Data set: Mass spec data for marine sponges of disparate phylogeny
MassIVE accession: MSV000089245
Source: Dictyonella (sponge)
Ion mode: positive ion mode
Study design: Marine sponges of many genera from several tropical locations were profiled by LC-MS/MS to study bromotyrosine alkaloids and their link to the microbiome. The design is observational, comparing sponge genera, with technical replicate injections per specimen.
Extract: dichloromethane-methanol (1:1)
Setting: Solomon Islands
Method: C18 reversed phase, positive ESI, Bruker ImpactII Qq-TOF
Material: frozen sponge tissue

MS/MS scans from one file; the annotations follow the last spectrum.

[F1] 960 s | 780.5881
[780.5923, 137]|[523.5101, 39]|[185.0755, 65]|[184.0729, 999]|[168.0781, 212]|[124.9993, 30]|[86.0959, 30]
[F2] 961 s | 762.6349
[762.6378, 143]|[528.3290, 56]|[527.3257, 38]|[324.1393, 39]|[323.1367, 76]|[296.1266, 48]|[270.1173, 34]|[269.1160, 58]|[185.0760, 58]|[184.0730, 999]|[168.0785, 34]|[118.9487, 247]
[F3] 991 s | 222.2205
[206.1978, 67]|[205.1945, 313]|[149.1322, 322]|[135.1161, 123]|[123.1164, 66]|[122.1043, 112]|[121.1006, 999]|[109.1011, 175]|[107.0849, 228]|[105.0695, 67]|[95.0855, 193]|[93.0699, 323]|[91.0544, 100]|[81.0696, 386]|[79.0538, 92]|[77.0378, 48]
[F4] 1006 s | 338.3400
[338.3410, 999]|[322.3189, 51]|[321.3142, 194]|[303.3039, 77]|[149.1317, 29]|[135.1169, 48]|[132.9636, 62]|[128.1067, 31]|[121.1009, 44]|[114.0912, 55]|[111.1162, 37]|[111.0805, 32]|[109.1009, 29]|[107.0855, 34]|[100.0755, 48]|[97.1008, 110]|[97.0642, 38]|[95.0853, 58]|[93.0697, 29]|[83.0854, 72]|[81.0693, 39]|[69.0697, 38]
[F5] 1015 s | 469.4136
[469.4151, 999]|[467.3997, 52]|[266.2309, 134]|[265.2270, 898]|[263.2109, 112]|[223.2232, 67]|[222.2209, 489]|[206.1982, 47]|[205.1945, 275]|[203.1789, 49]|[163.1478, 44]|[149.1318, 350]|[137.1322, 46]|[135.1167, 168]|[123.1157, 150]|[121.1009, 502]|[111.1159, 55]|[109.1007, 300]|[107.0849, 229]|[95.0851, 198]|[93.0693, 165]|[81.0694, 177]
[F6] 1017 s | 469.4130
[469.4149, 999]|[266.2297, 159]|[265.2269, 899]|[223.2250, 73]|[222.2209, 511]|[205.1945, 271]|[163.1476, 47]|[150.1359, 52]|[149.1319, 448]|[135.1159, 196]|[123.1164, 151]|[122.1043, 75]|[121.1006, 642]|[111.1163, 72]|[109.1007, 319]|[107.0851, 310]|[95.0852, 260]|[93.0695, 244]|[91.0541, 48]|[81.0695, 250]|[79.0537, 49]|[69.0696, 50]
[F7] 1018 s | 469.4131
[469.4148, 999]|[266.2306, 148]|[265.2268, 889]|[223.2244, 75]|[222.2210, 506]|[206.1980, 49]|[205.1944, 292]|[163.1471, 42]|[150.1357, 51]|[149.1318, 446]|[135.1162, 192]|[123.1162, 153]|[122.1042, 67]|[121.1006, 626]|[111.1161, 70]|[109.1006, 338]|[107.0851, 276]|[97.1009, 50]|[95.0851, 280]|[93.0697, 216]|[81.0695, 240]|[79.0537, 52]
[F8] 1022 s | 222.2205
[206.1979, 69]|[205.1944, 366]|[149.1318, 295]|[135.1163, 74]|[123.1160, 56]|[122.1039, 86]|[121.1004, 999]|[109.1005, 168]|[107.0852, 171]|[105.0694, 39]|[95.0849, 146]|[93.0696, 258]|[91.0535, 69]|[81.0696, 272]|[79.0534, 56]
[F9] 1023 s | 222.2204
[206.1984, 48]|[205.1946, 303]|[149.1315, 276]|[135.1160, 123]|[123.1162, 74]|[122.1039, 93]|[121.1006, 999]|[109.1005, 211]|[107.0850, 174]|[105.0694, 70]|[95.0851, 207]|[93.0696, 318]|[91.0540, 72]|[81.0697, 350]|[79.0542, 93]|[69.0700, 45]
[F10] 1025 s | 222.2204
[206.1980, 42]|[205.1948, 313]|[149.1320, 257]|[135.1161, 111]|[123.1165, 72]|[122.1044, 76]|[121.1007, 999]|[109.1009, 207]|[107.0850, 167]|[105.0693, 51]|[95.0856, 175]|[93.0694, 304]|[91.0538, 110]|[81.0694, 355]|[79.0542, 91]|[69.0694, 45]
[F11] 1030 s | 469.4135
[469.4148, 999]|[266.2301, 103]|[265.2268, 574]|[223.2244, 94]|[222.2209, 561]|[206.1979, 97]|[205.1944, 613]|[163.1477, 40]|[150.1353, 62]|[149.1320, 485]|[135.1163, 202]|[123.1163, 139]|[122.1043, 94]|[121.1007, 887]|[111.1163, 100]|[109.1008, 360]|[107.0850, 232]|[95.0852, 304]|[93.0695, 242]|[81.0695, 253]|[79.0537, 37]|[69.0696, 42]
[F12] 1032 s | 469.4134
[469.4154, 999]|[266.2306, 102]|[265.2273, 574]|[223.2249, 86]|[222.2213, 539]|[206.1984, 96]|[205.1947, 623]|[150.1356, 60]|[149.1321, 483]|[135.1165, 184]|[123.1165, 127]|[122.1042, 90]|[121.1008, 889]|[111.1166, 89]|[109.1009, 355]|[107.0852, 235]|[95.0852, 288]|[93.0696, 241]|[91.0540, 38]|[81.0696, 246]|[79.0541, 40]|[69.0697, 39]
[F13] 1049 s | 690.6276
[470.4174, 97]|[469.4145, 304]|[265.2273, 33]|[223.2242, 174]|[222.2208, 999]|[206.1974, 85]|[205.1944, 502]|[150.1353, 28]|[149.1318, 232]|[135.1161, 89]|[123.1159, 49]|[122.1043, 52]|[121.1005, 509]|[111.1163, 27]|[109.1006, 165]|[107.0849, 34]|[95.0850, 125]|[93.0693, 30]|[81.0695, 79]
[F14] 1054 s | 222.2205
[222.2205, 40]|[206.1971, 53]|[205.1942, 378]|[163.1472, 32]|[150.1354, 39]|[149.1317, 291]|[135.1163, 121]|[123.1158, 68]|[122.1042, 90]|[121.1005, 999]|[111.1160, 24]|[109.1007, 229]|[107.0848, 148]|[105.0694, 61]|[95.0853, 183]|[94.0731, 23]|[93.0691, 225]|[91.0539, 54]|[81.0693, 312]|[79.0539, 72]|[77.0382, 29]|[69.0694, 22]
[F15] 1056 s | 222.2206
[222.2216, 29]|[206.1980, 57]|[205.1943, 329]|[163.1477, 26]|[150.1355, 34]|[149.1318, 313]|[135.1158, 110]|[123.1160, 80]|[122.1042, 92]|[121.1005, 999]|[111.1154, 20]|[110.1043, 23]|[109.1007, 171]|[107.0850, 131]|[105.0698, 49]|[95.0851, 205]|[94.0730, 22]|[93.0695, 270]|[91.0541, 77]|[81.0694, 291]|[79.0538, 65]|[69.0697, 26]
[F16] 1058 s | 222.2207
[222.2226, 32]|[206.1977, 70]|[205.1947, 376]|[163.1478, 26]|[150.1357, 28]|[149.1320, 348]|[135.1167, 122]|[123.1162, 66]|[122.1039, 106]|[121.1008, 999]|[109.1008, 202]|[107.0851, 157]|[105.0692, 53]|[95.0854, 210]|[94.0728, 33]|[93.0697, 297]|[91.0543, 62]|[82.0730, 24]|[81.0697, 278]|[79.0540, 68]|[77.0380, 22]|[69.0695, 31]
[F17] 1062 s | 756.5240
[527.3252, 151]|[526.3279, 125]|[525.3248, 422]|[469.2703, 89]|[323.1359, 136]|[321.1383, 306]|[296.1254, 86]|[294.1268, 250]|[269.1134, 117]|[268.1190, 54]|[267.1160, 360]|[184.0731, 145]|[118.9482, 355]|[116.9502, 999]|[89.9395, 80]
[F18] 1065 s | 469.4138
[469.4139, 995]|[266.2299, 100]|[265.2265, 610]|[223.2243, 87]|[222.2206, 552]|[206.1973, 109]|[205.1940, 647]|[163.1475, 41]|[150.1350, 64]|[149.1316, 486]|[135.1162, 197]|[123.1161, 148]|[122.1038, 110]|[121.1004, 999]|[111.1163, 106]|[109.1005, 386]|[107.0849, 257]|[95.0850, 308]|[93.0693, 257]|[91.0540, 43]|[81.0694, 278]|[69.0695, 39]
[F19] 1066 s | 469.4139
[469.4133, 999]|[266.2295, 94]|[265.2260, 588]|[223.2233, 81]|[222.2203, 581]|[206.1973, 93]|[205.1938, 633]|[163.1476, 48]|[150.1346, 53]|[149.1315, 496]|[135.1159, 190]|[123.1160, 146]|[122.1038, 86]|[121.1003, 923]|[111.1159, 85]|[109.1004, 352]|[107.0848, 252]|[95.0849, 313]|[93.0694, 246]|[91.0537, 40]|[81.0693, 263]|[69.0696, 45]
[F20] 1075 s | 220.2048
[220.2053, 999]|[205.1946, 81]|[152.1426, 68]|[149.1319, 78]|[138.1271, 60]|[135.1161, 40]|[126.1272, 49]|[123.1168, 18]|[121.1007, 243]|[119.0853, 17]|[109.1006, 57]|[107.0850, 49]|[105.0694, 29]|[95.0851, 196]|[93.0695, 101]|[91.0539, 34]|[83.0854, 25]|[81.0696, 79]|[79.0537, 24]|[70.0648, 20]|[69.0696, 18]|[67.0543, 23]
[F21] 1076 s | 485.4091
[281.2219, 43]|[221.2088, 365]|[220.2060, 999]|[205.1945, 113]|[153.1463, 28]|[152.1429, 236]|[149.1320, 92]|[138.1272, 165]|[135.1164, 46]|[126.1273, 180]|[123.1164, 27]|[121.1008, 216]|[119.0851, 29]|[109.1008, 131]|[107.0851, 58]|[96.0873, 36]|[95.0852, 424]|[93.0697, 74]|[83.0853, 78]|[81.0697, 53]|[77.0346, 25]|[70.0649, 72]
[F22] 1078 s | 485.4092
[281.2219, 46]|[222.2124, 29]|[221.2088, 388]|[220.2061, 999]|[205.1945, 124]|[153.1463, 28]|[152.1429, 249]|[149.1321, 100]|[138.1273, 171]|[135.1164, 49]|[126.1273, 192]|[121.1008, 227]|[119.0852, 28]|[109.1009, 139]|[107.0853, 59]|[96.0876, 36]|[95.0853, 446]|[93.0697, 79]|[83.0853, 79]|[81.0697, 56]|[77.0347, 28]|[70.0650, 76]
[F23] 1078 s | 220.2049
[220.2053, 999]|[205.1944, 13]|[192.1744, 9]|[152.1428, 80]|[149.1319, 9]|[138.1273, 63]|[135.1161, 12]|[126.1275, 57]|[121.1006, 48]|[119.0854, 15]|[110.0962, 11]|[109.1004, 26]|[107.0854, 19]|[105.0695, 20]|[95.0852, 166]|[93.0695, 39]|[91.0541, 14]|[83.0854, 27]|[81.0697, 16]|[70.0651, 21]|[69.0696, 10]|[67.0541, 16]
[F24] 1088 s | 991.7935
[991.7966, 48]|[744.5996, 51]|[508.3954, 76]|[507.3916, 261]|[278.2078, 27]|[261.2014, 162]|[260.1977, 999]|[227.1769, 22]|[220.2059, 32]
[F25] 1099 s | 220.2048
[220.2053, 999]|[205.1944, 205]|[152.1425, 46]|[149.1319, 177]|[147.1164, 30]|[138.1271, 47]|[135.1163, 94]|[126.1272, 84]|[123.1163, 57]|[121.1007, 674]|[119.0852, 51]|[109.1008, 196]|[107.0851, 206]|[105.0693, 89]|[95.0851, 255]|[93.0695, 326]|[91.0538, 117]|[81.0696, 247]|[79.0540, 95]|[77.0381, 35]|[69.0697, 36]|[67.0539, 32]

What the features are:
F1 (780.5881): Ion formula C45H83NO7P+; adduct and structure open. Likely class: Glycerophospholipids.
F2 (762.6349): Lipid: PC O-35:0 (C43H88NO7P, [M+H]+). Only the total of carbons and double bonds is known.
F3 (222.2205): Peaks explained: 93.0699 C7H9+, 81.0696 C6H9+. Ion formula C15H28N+; adduct and structure open. (p = 1.00)
F4 (338.3400): Main product ions: 321.3142 C22H41O+, 303.3039 C22H39+, 97.1008 C7H13+, 83.0854 C6H11+. C22H44NO+; most likely C22H43NO as [M+H]+. No structure assigned. Likely class: Fatty Acyls. (p = 0.95)
F5 (469.4136): C31H53N2O+; most likely C31H52N2O as [M+H]+. No structure assigned. Likely class: Prenol lipids.
Structure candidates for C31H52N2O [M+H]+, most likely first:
CC(C)=CCCC(C)(NC(=O)NC(C)(CCC=C(C)C)C1CC=C(C)CC1)C1CC=C(C)CC1, p=12%
C=C1CCCC2(C)CCC(C(C)C)C(NC(=O)NC3C(C(C)C)CCC4(C)CCCC(=C)C34)C12, p=4%
CC1=CCC(C(C)(C)NC(=O)NC(C)(C)C2CC=C(C)CCC=C(C)CC2)CCC(C)=CCC1, p=4%
none of these, p=80%
F6 (469.4130): Assigned ions: 265.2269 C16H29N2O+, 222.2209 C15H28N+, 109.1007 C8H13+, 107.0851 C8H11+. C31H53N2O+; most likely C31H52N2O as [M+H]+. No structure assigned. Likely class: Prenol lipids. (p = 0.98).
Structure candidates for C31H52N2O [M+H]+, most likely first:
CC(C)=CCCC(C)(NC(=O)NC(C)(CCC=C(C)C)C1CC=C(C)CC1)C1CC=C(C)CC1, p=12%
C=C1CCCC2(C)CCC(C(C)C)C(NC(=O)NC3C(C(C)C)CCC4(C)CCCC(=C)C34)C12, p=4%
CC1=CCC(C(C)(C)NC(=O)NC(C)(C)C2CC=C(C)CCC=C(C)CC2)CCC(C)=CCC1, p=4%
none of these, p=80%
F7 (469.4131): Main product ions: 265.2268 C16H29N2O+, 222.2210 C15H28N+. C31H53N2O+; most likely C31H52N2O as [M+H]+. No structure assigned. (p = 0.98).
Structure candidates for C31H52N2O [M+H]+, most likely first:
CC(C)=CCCC(C)(NC(=O)NC(C)(CCC=C(C)C)C1CC=C(C)CC1)C1CC=C(C)CC1, p=12%
C=C1CCCC2(C)CCC(C(C)C)C(NC(=O)NC3C(C(C)C)CCC4(C)CCCC(=C)C34)C12, p=4%
CC1=CCC(C(C)(C)NC(=O)NC(C)(C)C2CC=C(C)CCC=C(C)CC2)CCC(C)=CCC1, p=4%
none of these, p=80%
F8 (222.2205): Assigned ions: 205.1944 C15H25+, 109.1005 C8H13+, 107.0852 C8H11+, 95.0849 C7H11+, 93.0696 C7H9+, 81.0696 C6H9+. Ion formula C15H28N+; adduct and structure open. (p = 1.00)
F9 (222.2204): Peaks explained: 205.1946 C15H25+, 109.1005 C8H13+, 93.0696 C7H9+, 81.0697 C6H9+. Ion formula C15H28N+; adduct and structure open. (p = 1.00)
F10 (222.2204): Ion formula C15H28N+; adduct and structure open.
F11 (469.4135): C31H53N2O+; most likely C31H52N2O as [M+H]+. No structure assigned. Likely class: Prenol lipids.
Structure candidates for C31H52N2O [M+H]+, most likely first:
CC(C)=CCCC(C)(NC(=O)NC(C)(CCC=C(C)C)C1CC=C(C)CC1)C1CC=C(C)CC1, p=12%
C=C1CCCC2(C)CCC(C(C)C)C(NC(=O)NC3C(C(C)C)CCC4(C)CCCC(=C)C34)C12, p=4%
CC1=CCC(C(C)(C)NC(=O)NC(C)(C)C2CC=C(C)CCC=C(C)CC2)CCC(C)=CCC1, p=4%
none of these, p=80%
F12 (469.4134): C31H53N2O+; most likely C31H52N2O as [M+H]+. No structure assigned. Likely class: Prenol lipids.
Structure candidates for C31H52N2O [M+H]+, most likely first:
CC(C)=CCCC(C)(NC(=O)NC(C)(CCC=C(C)C)C1CC=C(C)CC1)C1CC=C(C)CC1, p=12%
C=C1CCCC2(C)CCC(C(C)C)C(NC(=O)NC3C(C(C)C)CCC4(C)CCCC(=C)C34)C12, p=4%
CC1=CCC(C(C)(C)NC(=O)NC(C)(C)C2CC=C(C)CCC=C(C)CC2)CCC(C)=CCC1, p=4%
none of these, p=80%
F13 (690.6276): No annotation.
F14 (222.2205): Ion formula C15H28N+; adduct and structure open.
F15 (222.2206): Ion formula C15H28N+; adduct and structure open.
F16 (222.2207): Ion formula C15H28N+; adduct and structure open.
F17 (756.5240): No annotation.
F18 (469.4138): Peaks explained: 265.2265 C16H29N2O+, 205.1940 C15H25+. C31H53N2O+; most likely C31H52N2O as [M+H]+. No structure assigned. Likely class: Prenol lipids. (p = 0.98).
Structure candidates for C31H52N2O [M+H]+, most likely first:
CC(C)=CCCC(C)(NC(=O)NC(C)(CCC=C(C)C)C1CC=C(C)CC1)C1CC=C(C)CC1, p=12%
C=C1CCCC2(C)CCC(C(C)C)C(NC(=O)NC3C(C(C)C)CCC4(C)CCCC(=C)C34)C12, p=4%
CC1=CCC(C(C)(C)NC(=O)NC(C)(C)C2CC=C(C)CCC=C(C)CC2)CCC(C)=CCC1, p=4%
none of these, p=80%
F19 (469.4139): Assigned ions: 265.2260 C16H29N2O+, 222.2203 C15H28N+, 205.1938 C15H25+, 109.1004 C8H13+. C31H53N2O+; most likely C31H52N2O as [M+H]+. No structure assigned. Likely class: Prenol lipids. (p = 0.98).
Structure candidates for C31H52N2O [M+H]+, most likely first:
CC(C)=CCCC(C)(NC(=O)NC(C)(CCC=C(C)C)C1CC=C(C)CC1)C1CC=C(C)CC1, p=12%
C=C1CCCC2(C)CCC(C(C)C)C(NC(=O)NC3C(C(C)C)CCC4(C)CCCC(=C)C34)C12, p=4%
CC1=CCC(C(C)(C)NC(=O)NC(C)(C)C2CC=C(C)CCC=C(C)CC2)CCC(C)=CCC1, p=4%
none of these, p=80%
F20 (220.2048): Ion formula C15H26N+; adduct and structure open.
F21 (485.4091): C31H53N2O2+; most likely C31H52N2O2 as [M+H]+. No structure assigned. Likely class: Prenol lipids.
F22 (485.4092): C31H53N2O2+; most likely C31H52N2O2 as [M+H]+. No structure assigned. Likely class: Prenol lipids.
F23 (220.2049): Assigned ions: 152.1428 C10H18N+, 138.1273 C9H16N+, 95.0852 C7H11+. Ion formula C15H26N+; adduct and structure open. (p = 0.99)
F24 (991.7935): Not annotated.
F25 (220.2048): Fragments: 107.0851 C8H11+, 95.0851 C7H11+, 93.0695 C7H9+, 81.0696 C6H9+. Ion formula C15H26N+; adduct and structure open. (p = 0.99)
